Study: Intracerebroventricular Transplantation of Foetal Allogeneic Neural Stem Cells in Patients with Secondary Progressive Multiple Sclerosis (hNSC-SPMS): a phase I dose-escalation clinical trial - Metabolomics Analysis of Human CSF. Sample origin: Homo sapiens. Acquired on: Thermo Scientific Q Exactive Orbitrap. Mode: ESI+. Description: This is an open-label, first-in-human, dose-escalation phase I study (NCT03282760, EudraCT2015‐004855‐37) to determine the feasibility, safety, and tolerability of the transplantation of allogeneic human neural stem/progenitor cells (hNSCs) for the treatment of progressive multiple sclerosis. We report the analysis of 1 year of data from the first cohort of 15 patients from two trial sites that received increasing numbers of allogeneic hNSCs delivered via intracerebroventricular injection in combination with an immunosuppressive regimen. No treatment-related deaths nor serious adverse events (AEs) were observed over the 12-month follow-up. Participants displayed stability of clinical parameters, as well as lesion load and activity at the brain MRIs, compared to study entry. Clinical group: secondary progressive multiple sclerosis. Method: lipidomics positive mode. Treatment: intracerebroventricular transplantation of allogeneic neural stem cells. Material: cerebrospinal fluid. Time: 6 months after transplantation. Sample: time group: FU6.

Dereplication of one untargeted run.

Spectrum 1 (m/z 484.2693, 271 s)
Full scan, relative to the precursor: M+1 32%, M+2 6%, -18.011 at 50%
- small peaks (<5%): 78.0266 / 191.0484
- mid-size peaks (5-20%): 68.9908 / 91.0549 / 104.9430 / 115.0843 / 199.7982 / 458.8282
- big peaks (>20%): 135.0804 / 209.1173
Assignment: Ion C28H38NO6+, likely [M+NH4]+ of C28H34O6; structure open. Likely class: Benzene and substituted derivatives.
Ranked candidates for C28H34O6 [M+NH4]+: CC(C)(c1ccc(OCC(O)CO)cc1)c1ccc(OCC(O)COCc2ccccc2)cc1 (in silico): 22% | something else: 78%
Peak assignments: 91.0549: C7H7+ | 135.0804: C9H11O+ | 209.1173: C12H17O3+

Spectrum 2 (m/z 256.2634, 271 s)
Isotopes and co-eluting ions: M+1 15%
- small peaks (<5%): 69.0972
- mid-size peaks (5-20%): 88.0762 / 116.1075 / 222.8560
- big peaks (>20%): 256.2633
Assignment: Composition C16H34NO+; not identified further.
Ranked candidates for C16H33NO [M+H]+: Palmitamide, CCCCCCCCCCCCCCCC(N)=O: 34% | something else: 66%
Peak assignments: 88.0762: C4H10NO+ (loss of C12H24) | 116.1075: C6H14NO+ (loss of C10H20) | 256.2633: C16H34NO+ precursor

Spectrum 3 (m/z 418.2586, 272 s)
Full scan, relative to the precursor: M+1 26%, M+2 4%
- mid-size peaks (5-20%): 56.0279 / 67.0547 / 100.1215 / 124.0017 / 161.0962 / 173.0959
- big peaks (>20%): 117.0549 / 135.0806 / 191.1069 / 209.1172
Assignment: Ion C24H36NO5+, likely [M+NH4]+ of C24H32O5; structure open. Likely class: Benzene and substituted derivatives.
Ranked candidates for C24H32O5 [M+NH4]+: CCCOCC(O)COc1ccc(C(C)(C)c2ccc(OCC3CO3)cc2)cc1: 27% | CC(C)OCC(O)COc1ccc(C(C)(C)c2ccc(OCC3CO3)cc2)cc1 (in silico): 16% | something else: 57%
Peak assignments: 67.0547: C5H7+ | 117.0549: C5H9O3+ | 135.0806: C9H11O+ | 161.0962: C11H13O+ | 173.0959: C12H13O+ | 191.1069: C12H15O2+ | 209.1172: C12H17O3+

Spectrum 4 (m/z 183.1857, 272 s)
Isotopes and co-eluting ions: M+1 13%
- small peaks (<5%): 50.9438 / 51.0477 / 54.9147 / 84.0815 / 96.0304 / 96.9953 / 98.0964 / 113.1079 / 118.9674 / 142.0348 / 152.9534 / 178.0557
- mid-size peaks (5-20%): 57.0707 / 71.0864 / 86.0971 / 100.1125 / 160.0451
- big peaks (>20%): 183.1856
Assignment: Composition C11H23N2+; not identified further.
Peak assignments: 57.0707: C4H9+ (loss of C7H14N2) | 71.0864: C5H11+ (loss of C6H12N2) | 84.0815: C5H10N+ (loss of C6H13N) | 86.0971: C5H12N+ (loss of C6H11N) | 98.0964: C6H12N+ (loss of C5H11N) | 100.1125: C6H14N+ (loss of C5H9N) | 113.1079: C6H13N2+ (loss of C5H10) | 183.1856: C11H23N2+ precursor

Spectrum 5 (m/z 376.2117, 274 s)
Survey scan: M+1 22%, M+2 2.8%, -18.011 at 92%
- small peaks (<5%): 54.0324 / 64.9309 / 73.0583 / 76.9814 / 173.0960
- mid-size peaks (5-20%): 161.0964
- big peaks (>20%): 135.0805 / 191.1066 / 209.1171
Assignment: C21H26O5, seen as [M+NH4]+. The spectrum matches Bisphenol A (2,3-dihydroxypropyl) glycidyl ether, O1CC1COc1ccc(C(C)(C)c2ccc(OCC(O)CO)cc2)cc1 (MSI level 2).
Peak assignments: 135.0805: C9H11O+ | 161.0964: C11H13O+ | 173.0960: C12H13O+ | 191.1066: C12H15O2+ from *C(C)(C)c1ccc(OCC2CO2)cc1 | 209.1171: C12H17O3+ from *C(C)(C)c1ccc(OCC(O)CO)cc1

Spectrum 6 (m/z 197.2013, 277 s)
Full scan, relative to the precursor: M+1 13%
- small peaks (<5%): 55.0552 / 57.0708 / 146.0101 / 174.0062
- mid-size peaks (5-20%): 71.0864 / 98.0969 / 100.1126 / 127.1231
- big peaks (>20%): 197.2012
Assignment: Composition C12H25N2+; not identified further.
Peak assignments: 55.0552: C4H7+ (loss of C8H18N2) | 57.0708: C4H9+ (loss of C8H16N2) | 71.0864: C5H11+ (loss of C7H14N2) | 98.0969: C6H12N+ (loss of C6H13N) | 100.1126: C6H14N+ (loss of C6H11N) | 127.1231: C7H15N2+ (loss of C5H10) | 197.2012: C12H25N2+ precursor

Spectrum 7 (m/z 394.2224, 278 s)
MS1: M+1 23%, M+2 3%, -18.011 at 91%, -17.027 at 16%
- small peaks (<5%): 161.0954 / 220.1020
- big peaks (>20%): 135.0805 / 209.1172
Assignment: C21H28O6, seen as [M+NH4]+; assigned to Bisphenol A bis(2,3-dihydroxypropyl) ether, CC(C)(c1ccc(OCC(O)CO)cc1)c1ccc(OCC(O)CO)cc1. Likely class: Benzene and substituted derivatives.
Ranked candidates for C21H28O6 [M+NH4]+: Bisphenol A bis(2,3-dihydroxypropyl) ether, CC(C)(c1ccc(OCC(O)CO)cc1)c1ccc(OCC(O)CO)cc1: 93% | something else: 7%
Peak assignments: 135.0805: C9H11O+ | 209.1172: C12H17O3+ from *C(C)(C)c1ccc(OCC(O)CO)cc1

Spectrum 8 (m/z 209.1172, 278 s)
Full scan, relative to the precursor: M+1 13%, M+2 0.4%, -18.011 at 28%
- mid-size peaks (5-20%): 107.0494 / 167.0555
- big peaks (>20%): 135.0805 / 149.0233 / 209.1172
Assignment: Composition C12H17O3+; not identified further. May be an in-source fragment.
Peak assignments: 107.0494: C7H7O+ (loss of C5H10O2) | 135.0805: C9H11O+ (loss of C3H6O2) | 209.1172: C12H17O3+ precursor

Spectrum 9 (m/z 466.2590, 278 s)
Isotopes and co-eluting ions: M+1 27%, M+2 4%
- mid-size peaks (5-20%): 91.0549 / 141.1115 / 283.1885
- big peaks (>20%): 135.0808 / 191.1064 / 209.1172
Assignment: Ion C28H36NO5+, likely [M+NH4]+ of C28H32O5; structure open. Likely class: Benzene and substituted derivatives.
Ranked candidates for C28H32O5 [M+NH4]+: CC(C)(c1ccc(OCC(O)COCc2ccccc2)cc1)c1ccc(OCC2CO2)cc1 (in silico): 19% | something else: 81%
Peak assignments: 91.0549: C7H7+ | 135.0808: C9H11O+ | 191.1064: C12H15O2+ | 209.1172: C12H17O3+

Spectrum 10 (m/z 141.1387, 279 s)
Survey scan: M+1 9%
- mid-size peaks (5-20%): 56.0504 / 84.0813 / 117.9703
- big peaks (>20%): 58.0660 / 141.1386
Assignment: Composition C8H17N2+; not identified further.
Peak assignments: 56.0504: C3H6N+ (loss of C5H11N) | 58.0660: C3H8N+ (loss of C5H9N) | 84.0813: C5H10N+ (loss of C3H7N) | 141.1386: C8H17N2+ precursor

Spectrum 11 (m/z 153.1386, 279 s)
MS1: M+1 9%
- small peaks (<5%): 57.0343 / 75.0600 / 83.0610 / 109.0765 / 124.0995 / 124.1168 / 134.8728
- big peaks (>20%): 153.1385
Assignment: Composition C9H17N2+; not identified further.
Peak assignments: 83.0610: C4H7N2+ (loss of C5H10) | 109.0765: C6H9N2+ (loss of C3H8) | 153.1385: C9H17N2+ precursor

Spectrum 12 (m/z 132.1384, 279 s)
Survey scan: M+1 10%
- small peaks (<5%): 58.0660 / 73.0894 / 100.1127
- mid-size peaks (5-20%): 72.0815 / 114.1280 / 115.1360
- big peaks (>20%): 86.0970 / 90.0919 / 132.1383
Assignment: Composition C7H18NO+; not identified further. Likely class: Organonitrogen compounds.
Peak assignments: 58.0660: C3H8N+ (loss of C4H10O) | 72.0815: C4H10N+ (loss of C3H8O) | 86.0970: C5H12N+ (loss of C2H6O) | 90.0919: C4H12NO+ (loss of C3H6) | 100.1127: C6H14N+ (loss of CH4O) | 114.1280: C7H16N+ (loss of H2O) | 132.1383: C7H18NO+ precursor

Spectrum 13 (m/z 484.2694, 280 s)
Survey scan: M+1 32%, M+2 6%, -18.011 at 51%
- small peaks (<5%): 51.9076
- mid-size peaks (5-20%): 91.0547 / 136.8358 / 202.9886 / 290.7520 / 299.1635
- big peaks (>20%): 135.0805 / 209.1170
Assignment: Ion C28H38NO6+, likely [M+NH4]+ of C28H34O6; structure open. Likely class: Benzene and substituted derivatives.
Ranked candidates for C28H34O6 [M+NH4]+: CC(C)(c1ccc(OCC(O)CO)cc1)c1ccc(OCC(O)COCc2ccccc2)cc1 (in silico): 22% | something else: 78%
Peak assignments: 91.0547: C7H7+ | 135.0805: C9H11O+ | 209.1170: C12H17O3+ | 299.1635: C19H23O3+ (loss of C9H15NO3)

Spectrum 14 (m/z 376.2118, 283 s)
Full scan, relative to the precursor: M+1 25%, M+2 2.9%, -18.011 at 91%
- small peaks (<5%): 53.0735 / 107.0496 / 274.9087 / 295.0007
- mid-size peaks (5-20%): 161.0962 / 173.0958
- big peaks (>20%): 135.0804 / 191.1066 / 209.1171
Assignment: Putatively Bisphenol A (2,3-dihydroxypropyl) glycidyl ether (C21H26O5, [M+NH4]+): CC(C)(c1ccc(OCC(O)CO)cc1)c1ccc(OCC2CO2)cc1.
Peak assignments: 135.0804: C9H11O+ | 161.0962: C11H13O+ | 173.0958: C12H13O+ | 191.1066: C12H15O2+ from *C(C)(C)c1ccc(OCC2CO2)cc1 | 209.1171: C12H17O3+ from *C(C)(C)c1ccc(OCC(O)CO)cc1

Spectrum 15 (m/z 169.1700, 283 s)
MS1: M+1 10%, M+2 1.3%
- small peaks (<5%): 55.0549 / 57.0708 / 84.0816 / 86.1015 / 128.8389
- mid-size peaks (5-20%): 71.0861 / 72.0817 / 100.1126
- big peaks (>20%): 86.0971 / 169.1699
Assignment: Composition C10H21N2+; not identified further.
Peak assignments: 55.0549: C4H7+ (loss of C6H14N2) | 57.0708: C4H9+ (loss of C6H12N2) | 71.0861: C5H11+ (loss of C5H10N2) | 72.0817: C4H10N+ (loss of C6H11N) | 84.0816: C5H10N+ (loss of C5H11N) | 86.0971: C5H12N+ (loss of C5H9N) | 100.1126: C6H14N+ (loss of C4H7N) | 169.1699: C10H21N2+ precursor

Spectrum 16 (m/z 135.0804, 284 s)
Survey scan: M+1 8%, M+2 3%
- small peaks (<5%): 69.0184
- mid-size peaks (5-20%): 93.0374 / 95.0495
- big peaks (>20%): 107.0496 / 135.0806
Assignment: Composition C9H11O+; not identified further.
Ranked candidates: 1-phenoxypropan-2-ol, CC(O)COc1ccccc1 as [M+H-H2O]+: 15% | anol, CC=Cc1ccc(O)cc1 as [M+H]+: 5% | something else: 80%
Peak assignments: 95.0495: C6H7O+ (loss of C3H4) | 107.0496: C7H7O+ (loss of C2H4) | 135.0806: C9H11O+ precursor

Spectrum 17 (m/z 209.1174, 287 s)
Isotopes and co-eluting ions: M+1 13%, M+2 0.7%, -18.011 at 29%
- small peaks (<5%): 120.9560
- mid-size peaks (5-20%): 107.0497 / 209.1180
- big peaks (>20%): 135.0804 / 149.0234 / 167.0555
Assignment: Composition C12H17O3+; not identified further. May be an in-source fragment.
Peak assignments: 107.0497: C7H7O+ (loss of C5H10O2) | 135.0804: C9H11O+ (loss of C3H6O2) | 209.1180: C12H17O3+ precursor

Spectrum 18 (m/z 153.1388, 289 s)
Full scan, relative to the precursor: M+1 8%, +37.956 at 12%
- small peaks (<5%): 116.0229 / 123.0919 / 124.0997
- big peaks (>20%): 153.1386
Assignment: Composition C9H17N2+; not identified further.
Peak assignments: 123.0919: C7H11N2+ (loss of C2H6) | 153.1386: C9H17N2+ precursor

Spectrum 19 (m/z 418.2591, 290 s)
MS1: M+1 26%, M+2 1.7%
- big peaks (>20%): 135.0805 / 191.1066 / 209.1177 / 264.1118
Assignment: Composition C24H36NO5+; not identified further.
Peak assignments: 135.0805: C9H11O+ | 191.1066: C12H15O2+ | 209.1177: C12H17O3+

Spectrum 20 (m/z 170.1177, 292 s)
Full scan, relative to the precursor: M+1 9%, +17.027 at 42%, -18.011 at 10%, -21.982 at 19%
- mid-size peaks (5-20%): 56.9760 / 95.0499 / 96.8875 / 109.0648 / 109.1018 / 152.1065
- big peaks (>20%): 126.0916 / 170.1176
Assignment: Composition C9H16NO2+; not identified further.
Peak assignments: 95.0499: C6H7O+ (loss of C3H9NO) | 109.0648: C7H9O+ (loss of C2H7NO) | 109.1018: C8H13+ (loss of CH3NO2) | 126.0916: C7H12NO+ (loss of C2H4O) | 152.1065: C9H14NO+ (loss of H2O) | 170.1176: C9H16NO2+ precursor

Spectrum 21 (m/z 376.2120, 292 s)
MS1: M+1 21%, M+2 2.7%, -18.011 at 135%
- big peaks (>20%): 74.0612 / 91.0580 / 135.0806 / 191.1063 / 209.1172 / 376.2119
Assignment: Composition C21H30NO5+; not identified further. Likely class: Benzene and substituted derivatives.
Peak assignments: 135.0806: C9H11O+ | 191.1063: C12H15O2+ (loss of C9H15NO3) | 209.1172: C12H17O3+ (loss of C9H13NO2) | 376.2119: C21H30NO5+ precursor

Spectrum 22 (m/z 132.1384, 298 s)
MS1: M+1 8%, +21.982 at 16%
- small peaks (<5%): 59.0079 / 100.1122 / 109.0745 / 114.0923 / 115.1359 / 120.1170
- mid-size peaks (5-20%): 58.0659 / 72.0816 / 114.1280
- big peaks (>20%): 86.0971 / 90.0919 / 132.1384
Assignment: Ion C7H18NO+, likely [M+H]+ of C7H17NO; structure open. Likely class: Organonitrogen compounds.
Ranked candidates for C7H17NO [M+H]+: N-methyl-N-propylpropan-1-amine oxide, CCC[N+](C)([O-])CCC (in silico): 13% | something else: 87%
Peak assignments: 58.0659: C3H8N+ (loss of C4H10O) | 72.0816: C4H10N+ (loss of C3H8O) | 86.0971: C5H12N+ (loss of C2H6O) | 90.0919: C4H12NO+ (loss of C3H6) | 100.1122: C6H14N+ (loss of CH4O) | 114.1280: C7H16N+ (loss of H2O) | 132.1384: C7H18NO+ precursor

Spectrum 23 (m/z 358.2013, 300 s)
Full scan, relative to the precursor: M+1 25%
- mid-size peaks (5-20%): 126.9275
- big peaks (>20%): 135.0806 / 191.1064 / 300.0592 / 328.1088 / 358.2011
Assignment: Composition C21H28NO4+; not identified further.
Peak assignments: 135.0806: C9H11O+ | 191.1064: C12H15O2+ (loss of C9H13NO2) | 358.2011: C21H28NO4+ precursor
